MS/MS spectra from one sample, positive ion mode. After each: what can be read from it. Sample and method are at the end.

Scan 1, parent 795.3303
strong (>30%): 409.1569 437.1957 453.1648 [C27H26NaO5+]
medium (5-30%): 381.2256 435.2551 454.1508 455.1650
weak (<5%): 381.1685 381.2015 437.1653 732.9832
-> Composition C44H52NaO12+; not identified further. Confidence 0.96. RT = 36 s

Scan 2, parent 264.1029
strong (>30%): 247.0793 [C14H15O2S+ (loss of NH3)]
medium (5-30%): 91.0559 155.0173 [C7H7O2S+]
-> Composition C14H18NO2S+; not identified further. Likely class: Benzene and substituted derivatives. Confidence 0.98. RT = 38 s

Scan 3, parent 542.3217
strong (>30%): 542.3242 [C28H49NO7P+ (precursor)]
medium (5-30%): 184.0740 [C5H15NO4P+] 524.3144 [C28H47NO6P+ (loss of H2O)]
weak (<5%): 86.1011 88.1139 100.1113 [C6H14N+] 102.1251 104.1080 [C5H14NO+] 119.0866 [C9H11+] 124.9994 [C2H6O4P+] 133.0803 275.1627 327.2038 482.1411 489.3908 507.3403 525.3389 525.3997 540.5989
-> Fragments are those of a lysophosphatidylcholine. Mass fits LPC 20:5, C28H48NO7P, as [M+H]+. Double-bond position and branching are not determined. RT = 65 s

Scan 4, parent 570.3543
strong (>30%): 570.3524 [C30H53NO7P+ (precursor)]
medium (5-30%): 184.0721 [C5H15NO4P+]
weak (<5%): 100.1120 101.1167 104.1071 [C5H14NO+] 104.1152 124.9902 133.0903 151.0932 156.1301 168.1193 258.0020 295.2240 323.1972 [C15H32O5P+] 329.1530 371.2197 [C16H36O7P+] 385.2112 [C20H34O5P+] 403.2166 425.2135 441.0892 507.2667 510.1453 511.2695 535.3630 535.4113 552.3443 [C30H51NO6P+ (loss of H2O)] 553.3918 553.4129
-> lysophosphatidylcholine; LPC 22:5; C30H52NO7P; [M+H]+. RT = 90 s

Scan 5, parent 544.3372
strong (>30%): 544.3352 [C26H52NNaO7P+ (precursor)]
medium (5-30%): 339.2907 [C21H39O3+] 485.2639 [C23H43NaO7P+ (loss of C3H9N)]
weak (<5%): 88.1143 100.1137 104.1066 [C5H14NO+] 146.9810 [C2H5NaO4P+] 184.0747 361.2689 440.1506 445.1855 484.1656 500.1483
-> C26H52NNaO7P+; most likely C26H52NO7P as [M+Na]+. No structure assigned. Likely class: Glycerophospholipids. Confidence 0.96. RT = 100 s

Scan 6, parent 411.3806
strong (>30%): 109.1013 [C8H13+] 411.3831 [C26H51O3+ (precursor)]
medium (5-30%): 67.0558 88.1133 127.1119 [C8H15O+] 393.3717 [C26H49O2+ (loss of H2O)]
weak (<5%): 81.0711 149.0241 150.0266 151.0284 263.2368 267.2681 [C18H35O+] 324.3282 351.2606 394.2901
-> Composition C26H51O3+; not identified further. Likely class: Fatty Acyls. Confidence 1.00. RT = 272 s

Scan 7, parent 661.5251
strong (>30%): 184.0733 [C5H15NO4P+] 661.5250 [C36H74N2O6P+ (precursor)]
weak (<5%): 125.0003 643.5125
-> C36H74N2O6P+; most likely C36H73N2O6P as [M+H]+. No structure assigned. Confidence 0.99. RT = 281 s

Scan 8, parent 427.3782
strong (>30%): 185.1167 [C10H17O3+] 427.3833 [C26H51O4+ (precursor)]
medium (5-30%): 139.1131 297.2420 [C18H33O3+] 315.2526 [C18H35O4+] 410.4145
weak (<5%): 88.1109 100.1138 121.1023 157.1232 340.2239
-> C26H51O4+; most likely C26H50O4 as [M+H]+. No structure assigned. Likely class: Fatty Acyls. Confidence 0.97. RT = 328 s.
Ranked candidates for C26H50O4 [M+H]+: Dioctyl sebacate, CCCCCCCCOC(=O)CCCCCCCCC(=O)OCCCCCCCC (0.30); bis (2ethylhexyl) sebacate, CCCCC(CC)COC(=O)CCCCCCCCC(=O)OCC(CC)CCCC (0.14); bis(6-methylheptyl) decanedioate, CC(C)CCCCCOC(=O)CCCCCCCCC(=O)OCCCCCC(C)C (0.04); other (0.52)

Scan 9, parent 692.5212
strong (>30%): 692.5211 [C37H75NO8P+ (precursor)]
medium (5-30%): 184.0723 [C5H15NO4P+] 577.5159
weak (<5%): 125.0010 413.2593 575.5099 595.2517 632.1793 675.4803
-> Fragments are those of a phosphatidylcholine. Mass fits PC 29:0, C37H74NO8P, as [M+H]+. RT = 332 s

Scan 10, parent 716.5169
strong (>30%): 575.5012 [C37H67O4+]
medium (5-30%): 184.0734 [C5H15NO4P+]
-> Composition C39H75NO8P+; not identified further. Likely class: Glycerophospholipids. Confidence 0.99. RT = 382 s

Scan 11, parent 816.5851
strong (>30%): 816.5861 [C48H83NO7P+ (precursor)]
medium (5-30%): 184.0732 [C5H15NO4P+] 758.5625 [C46H79O6P+•]
weak (<5%): 499.3029 697.4755 743.5727 [C46H80O5P+ (loss of C2H3NO2)] 756.5485 [C46H77O6P+•] 757.5154 [C45H74O7P+ (loss of C3H9N)] 760.5714 [C46H81O6P+•] 781.5472
-> C48H83NO7P+; most likely C48H82NO7P as [M+H]+. No structure assigned. Confidence 0.93. RT = 388 s

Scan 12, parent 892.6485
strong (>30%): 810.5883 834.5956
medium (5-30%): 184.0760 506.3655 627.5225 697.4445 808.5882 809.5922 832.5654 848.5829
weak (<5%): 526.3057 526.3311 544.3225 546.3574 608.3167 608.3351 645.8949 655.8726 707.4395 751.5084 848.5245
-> Not annotated. RT = 404 s

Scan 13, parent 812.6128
strong (>30%): 812.6100 [C46H87NO8P+ (precursor)]
medium (5-30%): 184.0726 [C5H15NO4P+]
weak (<5%): 125.0001 [C2H6O4P+] 524.3683 [C26H55NO7P+] 810.0176
-> C46H87NO8P+; most likely C46H86NO8P as [M+H]+. No structure assigned. Likely class: Glycerophospholipids. Confidence 0.95. RT = 419 s

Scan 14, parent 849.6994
strong (>30%): 762.5975 [C42H85NO8P+ (loss of C5H13N)]
medium (5-30%): 184.0732 [C5H15NO4P+] 791.6266 [C43H88N2O8P+ (loss of C4H10)]
-> Composition C47H98N2O8P+; not identified further. Confidence 0.96. RT = 427 s

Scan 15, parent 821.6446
strong (>30%): 821.6466 [C46H91N2NaO6P+ (precursor)]
medium (5-30%): 638.5822 762.5745 [C43H82NNaO6P+ (loss of C3H9N)]
weak (<5%): 819.0241
-> C46H91N2NaO6P+; most likely C46H91N2O6P as [M+Na]+. No structure assigned. Likely class: Sphingolipids. Confidence 0.98. RT = 447 s

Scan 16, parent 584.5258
strong (>30%): 549.4865 [C35H65O4+ (loss of H2O + NH3)]
medium (5-30%): 285.2416 [C17H33O3+] 311.2576 [C19H35O3+] 313.2735 [C19H37O3+] 339.2902 [C21H39O3+] 567.5029 584.5226 [C35H70NO5+ (precursor)]
-> C35H70NO5+; most likely C35H66O5 as [M+NH4]+. No structure assigned. Confidence 1.00. RT = 449 s

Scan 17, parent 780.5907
strong (>30%): 780.5836 [C45H83NO7P+ (precursor)]
medium (5-30%): 389.3050 [C25H41O3+] 392.2928 639.5713 [C43H75O3+]
weak (<5%): 294.3127 512.3116 721.4627 762.5888
-> PE O-40:5, C45H82NO7P, [M+H]+ (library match). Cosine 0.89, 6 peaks. RT = 457 s

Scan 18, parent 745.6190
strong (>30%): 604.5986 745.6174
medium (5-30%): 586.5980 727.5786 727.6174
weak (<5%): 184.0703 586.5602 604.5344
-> C42H86N2O6P+; most likely C42H85N2O6P as [M+H]+. No structure assigned. Likely class: Organic phosphoric acids and derivatives. Confidence 0.98. RT = 464 s

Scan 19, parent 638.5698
strong (>30%): 339.2887 [C21H39O3+] 603.5316 [C39H71O4+ (loss of H2O + NH3)] 638.5684 [C39H76NO5+ (precursor)]
medium (5-30%): 621.5431 [C39H73O5+ (loss of NH3)]
weak (<5%): 265.2506
-> C39H76NO5+; most likely C39H72O5 as [M+NH4]+. No structure assigned. Likely class: Glycerolipids. Confidence 1.00. RT = 479 s

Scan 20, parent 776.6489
strong (>30%): 776.6431
medium (5-30%): 184.0728 [C5H15NO4P+]
weak (<5%): 477.3408 579.5355 [C37H71O4+] 699.3785 716.4326 716.4666 720.5392 720.5656 723.4916 741.5212
-> Lipid: PC O-36:0 (C44H90NO7P, [M+H]+). RT = 481 s

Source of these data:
Organism or sample type: Homo sapiens
Clinical group: scleroderma with PAH
Method: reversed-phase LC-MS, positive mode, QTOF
Treatment: rest
Material: plasma
Study: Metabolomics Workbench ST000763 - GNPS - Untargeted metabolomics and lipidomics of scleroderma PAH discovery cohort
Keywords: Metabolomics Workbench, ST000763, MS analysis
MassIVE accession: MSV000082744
